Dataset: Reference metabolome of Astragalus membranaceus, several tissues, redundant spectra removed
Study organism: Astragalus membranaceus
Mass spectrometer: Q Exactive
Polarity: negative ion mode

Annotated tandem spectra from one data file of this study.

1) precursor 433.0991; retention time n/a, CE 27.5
124.0166:8
125.0243:15 = C6H5O3-
149.9958:12
168.0064:100 = C7H4O5-•
169.0142:4
301.0579:3
433.0988:78 = C17H21O13- precursor
Result: Tentative composition C17H21O13-. Confidence 0.67.

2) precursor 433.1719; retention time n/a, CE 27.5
57.0345:93 = C3H5O-
59.0138:100 = C2H3O2-
71.0138:6 = C3H3O2-
73.0294:4 = C3H5O2-
81.0346:4 = C5H5O-
89.0245:6 = C3H5O3-
99.0452:96 = C5H7O2-
101.0244:28 = C4H5O3-
113.0245:3
125.0244:36 = C6H5O3-
143.0344:6 = C6H7O4-
161.0453:4
373.1861:4
433.1699:5 = C19H29O11- precursor
Result: C19H29O11-; most likely C19H30O11 as [M-H]-. No structure assigned. Confidence 0.98.

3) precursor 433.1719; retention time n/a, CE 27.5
57.0345:93 = C3H5O-
59.0138:100 = C2H3O2-
71.0138:6 = C3H3O2-
73.0294:4 = C3H5O2-
81.0346:4 = C5H5O-
89.0245:6 = C3H5O3-
99.0452:96 = C5H7O2-
101.0244:28 = C4H5O3-
113.0245:3
125.0244:36 = C6H5O3-
143.0344:6 = C6H7O4-
161.0453:4
373.1861:4
433.1699:5 = C19H29O11- precursor
Result: C19H29O11-; most likely C19H30O11 as [M-H]-. No structure assigned. Confidence 0.98.

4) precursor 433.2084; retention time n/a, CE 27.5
57.0345:14 = C3H5O-
59.0138:38 = C2H3O2-
71.0139:14 = C3H3O2-
73.0293:9 = C3H5O2-
85.0294:11 = C4H5O2-
99.0448:7 = C5H7O2-
101.0244:23 = C4H5O3-
111.0814:8 = C7H11O-
113.0240:9 = C5H5O3-
161.0450:9 = C6H9O5-
165.1284:58 = C11H17O-
183.1390:61 = C11H19O2-
209.1175:7
433.2064:100 = C20H33O10- precursor
Result: C20H33O10-; most likely C20H34O10 as [M-H]-. No structure assigned. Confidence 0.99.

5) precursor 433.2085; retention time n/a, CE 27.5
57.0345:100 = C3H5O-
59.0138:80 = C2H3O2-
71.0138:8 = C3H3O2-
89.0243:15 = C3H5O3-
99.0451:87 = C5H7O2-
101.0244:24 = C4H5O3-
113.0246:5 = C5H5O3-
119.0348:4 = C4H7O4-
125.0243:37 = C6H5O3-
143.0355:2
289.1655:4
331.1774:8 = C16H27O7-
Result: C20H33O10-; most likely C20H34O10 as [M-H]-. No structure assigned. Confidence 0.97.

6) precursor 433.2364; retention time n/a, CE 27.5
78.9591:44 = O3P-
96.9695:5 = H2O4P-
152.9959:100 = C3H6O5P-
171.0064:3
279.2330:2
433.2364:39 = C21H38O7P- precursor
Result: C21H38O7P-; most likely C21H39O7P as [M-H]-. No structure assigned. Class: Glycerophospholipids. Confidence 1.00.

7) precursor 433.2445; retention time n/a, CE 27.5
57.0345:17 = C3H5O-
59.0139:24 = C2H3O2-
99.0451:16 = C5H7O2-
125.0976:10 = C8H13O-
130.0875:5
141.0924:15 = C8H13O2-
143.1077:17 = C8H15O2-
171.1023:28 = C9H15O3-
197.1181:15 = C11H17O3-
215.1289:100 = C11H19O4-
279.1975:13 = C17H27O3-
289.1643:5
297.2068:42 = C17H29O4-
433.2465:51 = C21H37O9- precursor
Result: The ion is best explained as C21H37O9-.

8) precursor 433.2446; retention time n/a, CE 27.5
57.0345:39 = C3H5O-
59.0138:100 = C2H3O2-
71.0138:8 = C3H3O2-
89.0242:10 = C3H5O3-
99.0451:38 = C5H7O2-
101.0244:22 = C4H5O3-
125.0245:13 = C6H5O3-
221.1915:13 = C15H25O-
265.1810:10 = C16H25O3-
283.1909:17
285.2068:19 = C16H29O4-
301.2023:43 = C16H29O5-
373.2234:31 = C19H33O7-
433.2486:28 = C21H37O9- precursor
Result: The ion is C21H37O9-. Confidence 0.97.

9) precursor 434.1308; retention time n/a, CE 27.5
59.0138:16 = C2H3O2-
71.0138:12 = C3H3O2-
75.0087:11 = C2H3O3-
85.0294:12 = C4H5O2-
99.0088:7 = C4H3O3-
112.0403:12 = C5H6NO2-
113.0244:19 = C5H5O3-
124.0403:13 = C6H6NO2-
140.0722:7 = C7H10NO2-
166.0510:16 = C8H8NO3-
184.0614:32 = C8H10NO4-
249.0617:20 = C9H13O8-
267.0720:14 = C9H15O9-
434.1313:100 = C17H24NO12- precursor
Result: The ion is C17H24NO12-. Confidence 1.00.

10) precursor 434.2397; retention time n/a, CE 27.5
57.0345:3 = C3H5O-
59.0138:29 = C2H3O2-
61.9883:13
71.0138:9 = C3H3O2-
73.0294:2 = C3H5O2-
85.0295:4 = C4H5O2-
89.0244:7 = C3H5O3-
101.0244:9 = C4H5O3-
113.0244:5 = C5H5O3-
130.0873:41 = C6H12NO2-
228.1972:5 = C13H26NO2-
254.1760:4 = C14H24NO3-
416.2295:3 = C20H34NO8-
434.2401:100 = C20H36NO9- precursor
Result: Tentative composition C20H36NO9-. Confidence 0.85.

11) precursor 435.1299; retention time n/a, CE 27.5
71.0137:3
93.0345:13 = C6H5O-
111.0450:4
119.0502:14 = C8H7O-
137.0245:4 = C7H5O3-
155.0351:4 = C7H7O4-
163.0401:6 = C9H7O3-
173.0455:100 = C7H9O5-
191.0562:4 = C7H11O6-
261.0767:13 = C14H13O5-
337.0925:7 = C16H17O8-
435.1298:14 = C21H23O10- precursor
Result: C21H23O10-; most likely C21H24O10 as [M-H]-. No structure assigned. Confidence 0.95.

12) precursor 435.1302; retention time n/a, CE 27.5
59.0138:44 = C2H3O2-
71.0138:17 = C3H3O2-
89.0243:27 = C3H5O3-
93.0343:19 = C6H5O-
96.9601:25
113.0242:13 = C5H5O3-
119.0501:88 = C8H7O-
163.0397:35 = C9H7O3-
173.0452:29 = C7H9O5-
179.0561:14 = C6H11O6-
191.0566:12 = C7H11O6-
217.0876:11 = C13H13O3-
261.0771:100 = C14H13O5-
435.1300:53 = C21H23O10- precursor
Result: The ion is C21H23O10-. Confidence 1.00.
